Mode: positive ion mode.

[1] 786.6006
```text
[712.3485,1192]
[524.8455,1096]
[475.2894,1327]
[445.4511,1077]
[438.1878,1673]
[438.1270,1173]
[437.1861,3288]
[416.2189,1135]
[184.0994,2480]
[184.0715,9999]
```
phosphatidylcholine; PC 36:2; C44H84NO8P; [M+H]+. tR 5.8 min.

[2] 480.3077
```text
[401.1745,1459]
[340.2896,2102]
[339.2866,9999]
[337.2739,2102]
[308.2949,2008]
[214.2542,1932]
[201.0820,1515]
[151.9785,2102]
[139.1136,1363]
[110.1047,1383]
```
Fragment formulas: 337.2739 C21H37O3+, 308.2949 C20H38NO+. Fragments are those of a lysophosphatidylethanolamine. Mass fits LPE 18:1, C23H46NO7P, as [M+H]+. tR 6.0 min.

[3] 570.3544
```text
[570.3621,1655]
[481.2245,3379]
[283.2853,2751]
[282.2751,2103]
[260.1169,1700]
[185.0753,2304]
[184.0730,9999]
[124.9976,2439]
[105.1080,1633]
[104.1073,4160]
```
LPC 22:5, C30H52NO7P, [M+H]+; lysophosphatidylcholine by its class-specific fragments. tR 6.2 min.

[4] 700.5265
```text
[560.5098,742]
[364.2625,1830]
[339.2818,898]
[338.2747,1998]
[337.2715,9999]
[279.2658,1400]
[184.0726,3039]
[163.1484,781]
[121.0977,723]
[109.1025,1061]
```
Fragments: 337.2715 C21H37O3+, 163.1484 C12H19+. The ion is C39H75NO7P+. Class: Glycerophospholipids. tR 9.1 min.

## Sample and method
Organism listed for the study: Pseudomonas aeruginosa group
Instrument: maXis
Sample: material: sputum culture in artificial CF medium; setting: pH 8
Project: WinCF pH Experiments
